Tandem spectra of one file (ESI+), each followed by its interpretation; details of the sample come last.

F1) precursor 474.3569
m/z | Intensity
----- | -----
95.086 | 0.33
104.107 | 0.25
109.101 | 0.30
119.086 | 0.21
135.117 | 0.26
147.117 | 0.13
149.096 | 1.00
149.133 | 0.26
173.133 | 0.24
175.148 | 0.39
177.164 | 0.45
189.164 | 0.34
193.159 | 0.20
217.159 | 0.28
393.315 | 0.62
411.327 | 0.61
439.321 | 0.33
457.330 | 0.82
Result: Ion formula C29H48NO4+; adduct and structure open. tR 6.4 min.
Peak assignments: m/z 457.330 C29H45O4+ | m/z 439.321 C29H43O3+ | m/z 411.327 C28H43O2+ | m/z 393.315 C28H41O+ | m/z 217.159 C15H21O+ | m/z 193.159 C13H21O+ | m/z 189.164 C14H21+ | m/z 177.164 C13H21+ | m/z 175.148 C13H19+ | m/z 173.133 C13H17+ | m/z 149.133 C11H17+ | m/z 149.096 C10H13O+ | m/z 147.117 C11H15+ | m/z 135.117 C10H15+ | m/z 119.086 C9H11+ | m/z 109.101 C8H13+ | m/z 95.086 C7H11+

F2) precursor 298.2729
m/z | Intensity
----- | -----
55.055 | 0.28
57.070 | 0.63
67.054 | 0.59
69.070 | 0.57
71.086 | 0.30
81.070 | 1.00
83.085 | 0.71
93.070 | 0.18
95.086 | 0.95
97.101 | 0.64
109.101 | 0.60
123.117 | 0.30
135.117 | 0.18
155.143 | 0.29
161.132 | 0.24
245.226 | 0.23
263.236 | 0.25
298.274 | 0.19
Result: Ion formula C18H36NO2+; adduct and structure open. tR 6.6 min.
Peak assignments: m/z 298.274 C18H36NO2+ (precursor) | m/z 263.236 C18H31O+ | m/z 245.226 C18H29+ | m/z 161.132 C12H17+ | m/z 155.143 C10H19O+ | m/z 135.117 C10H15+ | m/z 123.117 C9H15+ | m/z 109.101 C8H13+ | m/z 97.101 C7H13+ | m/z 95.086 C7H11+ | m/z 93.070 C7H9+ | m/z 83.085 C6H11+ | m/z 81.070 C6H9+ | m/z 71.086 C5H11+ | m/z 69.070 C5H9+ | m/z 67.054 C5H7+ | m/z 57.070 C4H9+ | m/z 55.055 C4H7+

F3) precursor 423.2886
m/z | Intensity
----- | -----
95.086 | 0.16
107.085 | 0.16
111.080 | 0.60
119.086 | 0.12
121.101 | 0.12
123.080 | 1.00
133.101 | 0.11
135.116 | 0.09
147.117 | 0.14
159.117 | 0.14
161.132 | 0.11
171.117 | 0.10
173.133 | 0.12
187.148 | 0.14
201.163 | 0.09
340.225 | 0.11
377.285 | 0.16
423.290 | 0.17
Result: Ion formula C28H39O3+; adduct and structure open. tR 6.9 min.
Peak assignments: m/z 423.290 C28H39O3+ (precursor) | m/z 377.285 C27H37O+ | m/z 201.163 C15H21+ | m/z 187.148 C14H19+ | m/z 173.133 C13H17+ | m/z 171.117 C13H15+ | m/z 161.132 C12H17+ | m/z 159.117 C12H15+ | m/z 147.117 C11H15+ | m/z 135.116 C10H15+ | m/z 133.101 C10H13+ | m/z 123.080 C8H11O+ | m/z 121.101 C9H13+ | m/z 119.086 C9H11+ | m/z 111.080 C7H11O+ | m/z 107.085 C8H11+ | m/z 95.086 C7H11+

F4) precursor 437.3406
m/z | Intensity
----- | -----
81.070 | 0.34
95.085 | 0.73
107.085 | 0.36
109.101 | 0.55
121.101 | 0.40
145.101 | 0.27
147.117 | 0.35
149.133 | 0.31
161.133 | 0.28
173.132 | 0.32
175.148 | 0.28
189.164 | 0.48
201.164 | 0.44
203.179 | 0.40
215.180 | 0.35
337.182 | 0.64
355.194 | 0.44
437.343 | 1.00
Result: Ion formula C30H45O2+; adduct and structure open. tR 6.9 min.
Peak assignments: m/z 437.343 C30H45O2+ (precursor) | m/z 203.179 C15H23+ | m/z 201.164 C15H21+ | m/z 189.164 C14H21+ | m/z 175.148 C13H19+ | m/z 173.132 C13H17+ | m/z 161.133 C12H17+ | m/z 149.133 C11H17+ | m/z 147.117 C11H15+ | m/z 145.101 C11H13+ | m/z 121.101 C9H13+ | m/z 109.101 C8H13+ | m/z 107.085 C8H11+ | m/z 95.085 C7H11+ | m/z 81.070 C6H9+

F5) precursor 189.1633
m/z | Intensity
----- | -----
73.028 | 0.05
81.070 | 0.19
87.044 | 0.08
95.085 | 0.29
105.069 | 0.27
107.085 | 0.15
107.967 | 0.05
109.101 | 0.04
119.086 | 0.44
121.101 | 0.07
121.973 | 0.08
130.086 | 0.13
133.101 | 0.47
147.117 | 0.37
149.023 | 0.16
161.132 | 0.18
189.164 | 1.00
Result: Ion formula C14H21+; adduct and structure open. tR 7.1 min.
Peak assignments: m/z 189.164 C14H21+ (precursor) | m/z 161.132 C12H17+ | m/z 147.117 C11H15+ | m/z 133.101 C10H13+ | m/z 121.101 C9H13+ | m/z 119.086 C9H11+ | m/z 109.101 C8H13+ | m/z 107.085 C8H11+ | m/z 105.069 C8H9+ | m/z 95.085 C7H11+ | m/z 81.070 C6H9+

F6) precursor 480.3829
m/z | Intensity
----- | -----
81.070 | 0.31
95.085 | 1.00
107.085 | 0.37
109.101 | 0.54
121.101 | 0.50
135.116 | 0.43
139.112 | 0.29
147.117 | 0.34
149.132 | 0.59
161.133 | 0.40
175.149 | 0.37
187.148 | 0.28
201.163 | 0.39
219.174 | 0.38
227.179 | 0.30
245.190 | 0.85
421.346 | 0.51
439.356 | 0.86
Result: Best ion formula, uncertain: C32H50NO2+. tR 7.3 min.
Peak assignments: m/z 439.356 C30H47O2+ | m/z 421.346 C30H45O+ | m/z 245.190 C17H25O+ | m/z 227.179 C17H23+ | m/z 219.174 C15H23O+ | m/z 201.163 C15H21+ | m/z 187.148 C14H19+ | m/z 175.149 C13H19+ | m/z 161.133 C12H17+ | m/z 149.132 C11H17+ | m/z 147.117 C11H15+ | m/z 139.112 C9H15O+ | m/z 135.116 C10H15+ | m/z 121.101 C9H13+ | m/z 109.101 C8H13+ | m/z 107.085 C8H11+ | m/z 95.085 C7H11+ | m/z 81.070 C6H9+

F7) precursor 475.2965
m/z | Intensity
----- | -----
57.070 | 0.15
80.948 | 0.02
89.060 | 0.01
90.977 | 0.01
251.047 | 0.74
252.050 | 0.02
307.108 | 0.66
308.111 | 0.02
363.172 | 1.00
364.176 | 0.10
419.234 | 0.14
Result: Ion C28H44O4P+, likely [M+H]+ of C28H43O4P; structure open. tR 7.7 min.
Peak assignments: m/z 419.234 C24H36O4P+ | m/z 363.172 C20H28O4P+ | m/z 307.108 C16H20O4P+ | m/z 251.047 C12H12O4P+ | m/z 57.070 C4H9+
Structure candidates for C28H43O4P [M+H]+, most likely first: bis(2,4-ditert-butylphenyl) hydrogen phosphate, CC(C)(C)c1ccc(OP(=O)(O)Oc2ccc(C(C)(C)C)cc2C(C)(C)C)c(C(C)(C)C)c1: 30% | bis(2,6-ditert-butylphenyl) hydrogen phosphate, CC(C)(C)c1cccc(C(C)(C)C)c1OP(=O)(O)Oc1c(C(C)(C)C)cccc1C(C)(C)C: 7% | CC(C)(C)CC(C)(C)c1ccc(OP(=O)(O)Oc2ccc(C(C)(C)CC(C)(C)C)cc2)cc1: 4% | bis(3,5-ditert-butylphenyl) hydrogen phosphate, CC(C)(C)c1cc(OP(=O)(O)Oc2cc(C(C)(C)C)cc(C(C)(C)C)c2)cc(C(C)(C)C)c1: 3% | something else: 56%

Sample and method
Species: Mus musculus
MS platform: Q Exactive
Preparation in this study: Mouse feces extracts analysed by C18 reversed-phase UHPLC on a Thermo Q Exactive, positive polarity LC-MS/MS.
Sample metadata: material: feces; genotype: wild type; medium: normal chow diet
Study: SEED - Fpr1
